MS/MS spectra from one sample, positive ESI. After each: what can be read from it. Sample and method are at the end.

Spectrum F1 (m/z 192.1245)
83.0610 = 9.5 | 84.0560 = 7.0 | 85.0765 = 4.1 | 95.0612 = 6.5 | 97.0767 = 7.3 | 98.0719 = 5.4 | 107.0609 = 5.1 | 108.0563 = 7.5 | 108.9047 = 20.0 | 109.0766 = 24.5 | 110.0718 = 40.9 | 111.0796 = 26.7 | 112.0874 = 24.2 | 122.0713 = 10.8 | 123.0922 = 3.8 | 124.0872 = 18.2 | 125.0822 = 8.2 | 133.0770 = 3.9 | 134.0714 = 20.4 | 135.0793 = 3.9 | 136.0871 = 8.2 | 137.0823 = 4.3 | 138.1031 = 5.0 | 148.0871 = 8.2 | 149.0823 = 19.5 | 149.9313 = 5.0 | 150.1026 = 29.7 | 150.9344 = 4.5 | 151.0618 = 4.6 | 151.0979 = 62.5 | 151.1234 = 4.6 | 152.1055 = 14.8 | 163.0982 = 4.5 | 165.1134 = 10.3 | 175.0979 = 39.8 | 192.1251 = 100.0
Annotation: Composition C9H14N5+; not identified further. Observed at 13.1 min.
Peak formulas, by exact mass: m/z 83.0610 C4H7N2+ (loss of C5H7N3); m/z 84.0560 C3H6N3+ (loss of C6H8N2); m/z 85.0765 C4H9N2+ (loss of C5H5N3); m/z 95.0612 C5H7N2+ (loss of C4H7N3); m/z 97.0767 C5H9N2+ (loss of C4H5N3); m/z 98.0719 C4H8N3+ (loss of C5H6N2); m/z 107.0609 C6H7N2+ (loss of C3H7N3); m/z 108.0563 C5H6N3+ (loss of C4H8N2); m/z 109.0766 C6H9N2+ (loss of C3H5N3); m/z 110.0718 C5H8N3+ (loss of C4H6N2); m/z 112.0874 C5H10N3+ (loss of C4H4N2); m/z 122.0713 C6H8N3+ (loss of C3H6N2); m/z 123.0922 C7H11N2+ (loss of C2H3N3); m/z 124.0872 C6H10N3+ (loss of C3H4N2); m/z 125.0822 C5H9N4+ (loss of C4H5N); m/z 133.0770 C8H9N2+ (loss of CH5N3); m/z 134.0714 C7H8N3+ (loss of C2H6N2); m/z 136.0871 C7H10N3+ (loss of C2H4N2); m/z 137.0823 C6H9N4+ (loss of C3H5N); m/z 138.1031 C7H12N3+ (loss of C2H2N2); m/z 148.0871 C8H10N3+ (loss of CH4N2); m/z 149.0823 C7H9N4+ (loss of C2H5N); m/z 150.1026 C8H12N3+ (loss of CH2N2); m/z 151.0979 C7H11N4+ (loss of C2H3N); m/z 152.1055 C7H12N4+•; m/z 163.0982 C8H11N4+ (loss of CH3N); m/z 165.1134 C8H13N4+ (loss of HCN); m/z 175.0979 C9H11N4+ (loss of NH3); m/z 192.1251 precursor

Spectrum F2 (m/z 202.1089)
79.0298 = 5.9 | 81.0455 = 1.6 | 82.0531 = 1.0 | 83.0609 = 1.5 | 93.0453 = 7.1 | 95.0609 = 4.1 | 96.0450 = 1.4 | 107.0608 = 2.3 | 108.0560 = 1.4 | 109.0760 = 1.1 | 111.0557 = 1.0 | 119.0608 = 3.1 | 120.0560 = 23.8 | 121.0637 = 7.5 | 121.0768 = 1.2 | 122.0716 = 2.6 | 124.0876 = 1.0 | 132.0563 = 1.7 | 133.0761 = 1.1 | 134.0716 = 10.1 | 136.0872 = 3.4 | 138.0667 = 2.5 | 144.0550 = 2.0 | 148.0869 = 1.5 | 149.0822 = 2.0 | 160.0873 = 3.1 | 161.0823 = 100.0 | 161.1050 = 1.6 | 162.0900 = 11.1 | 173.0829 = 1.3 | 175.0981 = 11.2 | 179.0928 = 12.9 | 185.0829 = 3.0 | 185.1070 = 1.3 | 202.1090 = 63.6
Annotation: Composition C10H12N5+; not identified further. Observed at 13.1 min.
Peak formulas, by exact mass: m/z 79.0298 C4H3N2+ (loss of C6H9N3); m/z 93.0453 C5H5N2+ (loss of C5H7N3); m/z 95.0609 C5H7N2+ (loss of C5H5N3); m/z 120.0560 C6H6N3+ (loss of C4H6N2); m/z 134.0716 C7H8N3+ (loss of C3H4N2); m/z 161.0823 C8H9N4+ (loss of C2H3N); m/z 162.0900 C8H10N4+•; m/z 175.0981 C9H11N4+ (loss of HCN); m/z 202.1090 precursor

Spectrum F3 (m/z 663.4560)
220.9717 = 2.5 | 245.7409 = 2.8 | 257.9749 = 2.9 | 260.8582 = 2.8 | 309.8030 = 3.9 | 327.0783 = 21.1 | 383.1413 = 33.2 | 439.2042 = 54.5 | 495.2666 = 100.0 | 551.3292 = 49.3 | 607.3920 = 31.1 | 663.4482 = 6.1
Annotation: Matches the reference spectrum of Tris(2,4-di-tert-butylphenyl)phosphate. Formula C42H63O4P, ion [M+H]+, structure CC(C)(C)c1cc(C(C)(C)C)ccc1OP(=O)(Oc1ccc(C(C)(C)C)cc1C(C)(C)C)Oc1ccc(C(C)(C)C)cc1C(C)(C)C. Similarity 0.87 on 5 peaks. Observed at 13.2 min.
Peak formulas, by exact mass: m/z 383.1413 C22H24O4P+; m/z 439.2042 C26H32O4P+; m/z 495.2666 C30H40O4P+ (loss of C12H24); m/z 551.3292 C34H48O4P+ (loss of C8H16); m/z 607.3920 C38H56O4P+ (loss of C4H8); m/z 663.4482 precursor

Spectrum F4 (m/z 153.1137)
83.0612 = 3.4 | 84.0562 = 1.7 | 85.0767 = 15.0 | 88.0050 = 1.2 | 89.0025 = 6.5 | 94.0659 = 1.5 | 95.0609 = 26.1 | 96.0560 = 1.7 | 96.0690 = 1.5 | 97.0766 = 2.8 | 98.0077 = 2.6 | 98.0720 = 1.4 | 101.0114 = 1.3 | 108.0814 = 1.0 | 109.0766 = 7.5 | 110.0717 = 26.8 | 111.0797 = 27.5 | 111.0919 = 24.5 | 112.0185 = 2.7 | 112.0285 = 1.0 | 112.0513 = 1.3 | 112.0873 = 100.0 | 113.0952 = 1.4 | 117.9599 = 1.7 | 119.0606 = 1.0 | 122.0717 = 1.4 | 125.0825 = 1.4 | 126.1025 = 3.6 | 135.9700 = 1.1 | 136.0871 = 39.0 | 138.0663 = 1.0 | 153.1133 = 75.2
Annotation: Composition C7H13N4+; not identified further. Observed at 13.1 min.
Peak formulas, by exact mass: m/z 85.0767 C4H9N2+ (loss of C3H4N2); m/z 95.0609 C5H7N2+ (loss of C2H6N2); m/z 109.0766 C6H9N2+ (loss of CH4N2); m/z 110.0717 C5H8N3+ (loss of C2H5N); m/z 111.0919 C6H11N2+ (loss of CH2N2); m/z 112.0873 C5H10N3+ (loss of C2H3N); m/z 136.0871 C7H10N3+ (loss of NH3); m/z 153.1133 precursor

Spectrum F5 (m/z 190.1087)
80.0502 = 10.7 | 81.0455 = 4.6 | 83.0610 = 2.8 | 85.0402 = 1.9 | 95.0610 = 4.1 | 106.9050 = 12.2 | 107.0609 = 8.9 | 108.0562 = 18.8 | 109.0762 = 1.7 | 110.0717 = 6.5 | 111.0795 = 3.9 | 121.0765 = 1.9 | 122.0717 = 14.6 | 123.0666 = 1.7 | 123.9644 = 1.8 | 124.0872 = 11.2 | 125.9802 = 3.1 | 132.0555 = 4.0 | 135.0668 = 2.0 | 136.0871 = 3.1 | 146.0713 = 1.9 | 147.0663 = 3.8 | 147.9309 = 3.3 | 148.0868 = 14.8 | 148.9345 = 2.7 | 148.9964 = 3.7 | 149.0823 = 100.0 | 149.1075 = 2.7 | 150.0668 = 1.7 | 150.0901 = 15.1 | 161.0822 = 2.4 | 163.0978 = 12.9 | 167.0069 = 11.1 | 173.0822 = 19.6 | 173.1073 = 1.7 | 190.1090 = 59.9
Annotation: Composition C9H12N5+; not identified further. Observed at 13.2 min.
Peak formulas, by exact mass: m/z 80.0502 C5H6N+ (loss of C4H6N4); m/z 81.0455 C4H5N2+ (loss of C5H7N3); m/z 95.0610 C5H7N2+ (loss of C4H5N3); m/z 107.0609 C6H7N2+ (loss of C3H5N3); m/z 108.0562 C5H6N3+ (loss of C4H6N2); m/z 110.0717 C5H8N3+ (loss of C4H4N2); m/z 122.0717 C6H8N3+ (loss of C3H4N2); m/z 124.0872 C6H10N3+ (loss of C3H2N2); m/z 132.0555 C7H6N3+ (loss of C2H6N2); m/z 148.0868 C8H10N3+ (loss of CH2N2); m/z 149.0823 C7H9N4+ (loss of C2H3N); m/z 150.0901 C7H10N4+•; m/z 163.0978 C8H11N4+ (loss of HCN); m/z 173.0822 C9H9N4+ (loss of NH3); m/z 190.1090 precursor

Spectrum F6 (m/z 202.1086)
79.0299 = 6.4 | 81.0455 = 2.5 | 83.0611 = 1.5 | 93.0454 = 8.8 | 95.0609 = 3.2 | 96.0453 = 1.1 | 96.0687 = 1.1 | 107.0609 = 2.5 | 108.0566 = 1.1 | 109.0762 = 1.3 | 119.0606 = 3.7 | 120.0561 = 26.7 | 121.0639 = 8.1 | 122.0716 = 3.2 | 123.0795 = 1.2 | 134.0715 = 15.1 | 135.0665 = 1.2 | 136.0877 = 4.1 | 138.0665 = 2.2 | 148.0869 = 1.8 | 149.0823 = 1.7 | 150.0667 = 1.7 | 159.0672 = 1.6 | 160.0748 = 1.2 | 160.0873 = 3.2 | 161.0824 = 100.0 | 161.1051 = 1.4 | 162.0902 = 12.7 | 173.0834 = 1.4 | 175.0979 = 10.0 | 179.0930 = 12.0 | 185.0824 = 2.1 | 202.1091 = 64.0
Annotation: Composition C10H12N5+; not identified further. Observed at 13.2 min.
Peak formulas, by exact mass: m/z 79.0299 C4H3N2+ (loss of C6H9N3); m/z 93.0454 C5H5N2+ (loss of C5H7N3); m/z 120.0561 C6H6N3+ (loss of C4H6N2); m/z 134.0715 C7H8N3+ (loss of C3H4N2); m/z 136.0877 C7H10N3+ (loss of C3H2N2); m/z 161.0824 C8H9N4+ (loss of C2H3N); m/z 162.0902 C8H10N4+•; m/z 175.0979 C9H11N4+ (loss of HCN); m/z 202.1091 precursor

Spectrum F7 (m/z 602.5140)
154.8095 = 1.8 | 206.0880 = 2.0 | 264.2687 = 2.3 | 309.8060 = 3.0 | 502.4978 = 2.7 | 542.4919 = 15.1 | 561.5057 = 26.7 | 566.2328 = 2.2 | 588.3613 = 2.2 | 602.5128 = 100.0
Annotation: Unknown. Observed at 13.2 min.

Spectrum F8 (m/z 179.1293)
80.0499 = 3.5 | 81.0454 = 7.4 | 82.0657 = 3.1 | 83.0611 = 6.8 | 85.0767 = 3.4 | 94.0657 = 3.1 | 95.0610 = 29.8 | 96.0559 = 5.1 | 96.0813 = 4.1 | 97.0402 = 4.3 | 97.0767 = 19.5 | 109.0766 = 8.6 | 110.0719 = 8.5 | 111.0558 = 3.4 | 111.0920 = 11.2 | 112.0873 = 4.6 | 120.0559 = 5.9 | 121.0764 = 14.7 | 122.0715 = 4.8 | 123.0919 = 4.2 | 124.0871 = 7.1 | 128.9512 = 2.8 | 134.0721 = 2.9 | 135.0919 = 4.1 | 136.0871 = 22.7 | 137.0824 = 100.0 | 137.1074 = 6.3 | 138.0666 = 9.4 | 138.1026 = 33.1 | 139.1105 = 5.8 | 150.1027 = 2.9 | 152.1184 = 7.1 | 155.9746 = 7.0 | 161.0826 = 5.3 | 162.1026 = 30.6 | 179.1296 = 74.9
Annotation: Composition C9H15N4+; not identified further. Observed at 13.1 min.
Peak formulas, by exact mass: m/z 81.0454 C4H5N2+ (loss of C5H10N2); m/z 83.0611 C4H7N2+ (loss of C5H8N2); m/z 95.0610 C5H7N2+ (loss of C4H8N2); m/z 96.0559 C4H6N3+ (loss of C5H9N); m/z 96.0813 C6H10N+ (loss of C3H5N3); m/z 97.0767 C5H9N2+ (loss of C4H6N2); m/z 109.0766 C6H9N2+ (loss of C3H6N2); m/z 110.0719 C5H8N3+ (loss of C4H7N); m/z 111.0920 C6H11N2+ (loss of C3H4N2); m/z 112.0873 C5H10N3+ (loss of C4H5N); m/z 120.0559 C6H6N3+ (loss of C3H9N); m/z 121.0764 C7H9N2+ (loss of C2H6N2); m/z 122.0715 C6H8N3+ (loss of C3H7N); m/z 123.0919 C7H11N2+ (loss of C2H4N2); m/z 124.0871 C6H10N3+ (loss of C3H5N); m/z 135.0919 C8H11N2+ (loss of CH4N2); m/z 136.0871 C7H10N3+ (loss of C2H5N); m/z 137.0824 C6H9N4+ (loss of C3H6); m/z 137.1074 C8H13N2+ (loss of CH2N2); m/z 138.1026 C7H12N3+ (loss of C2H3N); m/z 152.1184 C8H14N3+ (loss of HCN); m/z 162.1026 C9H12N3+ (loss of NH3); m/z 179.1296 precursor

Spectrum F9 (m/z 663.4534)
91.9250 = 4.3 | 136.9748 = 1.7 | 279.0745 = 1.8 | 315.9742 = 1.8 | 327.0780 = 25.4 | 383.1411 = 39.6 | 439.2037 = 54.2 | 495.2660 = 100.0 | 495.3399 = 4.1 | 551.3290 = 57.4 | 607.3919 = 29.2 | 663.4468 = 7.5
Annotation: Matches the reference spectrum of Tris(2,4-di-tert-butylphenyl)phosphate. Formula C42H63O4P, ion [M+H]+, structure CC(C)(C)c1ccc(OP(=O)(Oc2ccc(C(C)(C)C)cc2C(C)(C)C)Oc2ccc(C(C)(C)C)cc2C(C)(C)C)c(C(C)(C)C)c1. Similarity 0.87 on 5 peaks. Observed at 13.2 min.
Peak formulas, by exact mass: m/z 383.1411 C22H24O4P+; m/z 439.2037 C26H32O4P+; m/z 495.2660 C30H40O4P+ (loss of C12H24); m/z 551.3290 C34H48O4P+ (loss of C8H16); m/z 607.3919 C38H56O4P+ (loss of C4H8)

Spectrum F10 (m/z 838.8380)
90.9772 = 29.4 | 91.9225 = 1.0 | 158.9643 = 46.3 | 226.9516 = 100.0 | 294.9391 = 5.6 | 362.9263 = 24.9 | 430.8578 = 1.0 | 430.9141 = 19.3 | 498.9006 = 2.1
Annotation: No annotation. Observed at 13.2 min.

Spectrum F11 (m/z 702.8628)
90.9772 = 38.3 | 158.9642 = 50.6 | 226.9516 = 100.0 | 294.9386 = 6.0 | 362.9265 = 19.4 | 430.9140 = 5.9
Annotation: No confident match or formula. Observed at 13.1 min.

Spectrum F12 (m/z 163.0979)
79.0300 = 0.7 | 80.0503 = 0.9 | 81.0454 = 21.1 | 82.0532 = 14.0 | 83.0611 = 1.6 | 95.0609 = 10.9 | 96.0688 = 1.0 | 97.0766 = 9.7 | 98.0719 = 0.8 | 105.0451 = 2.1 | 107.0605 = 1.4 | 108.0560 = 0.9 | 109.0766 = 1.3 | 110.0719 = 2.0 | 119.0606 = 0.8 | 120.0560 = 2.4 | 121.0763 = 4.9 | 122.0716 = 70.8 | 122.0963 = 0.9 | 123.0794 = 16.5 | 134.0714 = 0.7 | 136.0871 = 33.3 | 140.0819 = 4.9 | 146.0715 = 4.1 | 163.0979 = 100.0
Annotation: Composition C8H11N4+; not identified further. Observed at 13.2 min.
Peak formulas, by exact mass: m/z 81.0454 C4H5N2+ (loss of C4H6N2); m/z 95.0609 C5H7N2+ (loss of C3H4N2); m/z 97.0766 C5H9N2+ (loss of C3H2N2); m/z 121.0763 C7H9N2+ (loss of CH2N2); m/z 122.0716 C6H8N3+ (loss of C2H3N); m/z 123.0794 C6H9N3+•; m/z 136.0871 C7H10N3+ (loss of HCN); m/z 146.0715 C8H8N3+ (loss of NH3); m/z 163.0979 precursor

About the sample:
Source: Mus musculus
Acquired on: Q Exactive
Preparation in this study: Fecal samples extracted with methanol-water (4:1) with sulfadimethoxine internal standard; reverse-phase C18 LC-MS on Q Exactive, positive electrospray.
Extract: methanol-water (4:1)
Time: day 75
Health: healthy
Material: feces
Method: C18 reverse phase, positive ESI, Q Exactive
Treatment: iron-deficient diet
Title: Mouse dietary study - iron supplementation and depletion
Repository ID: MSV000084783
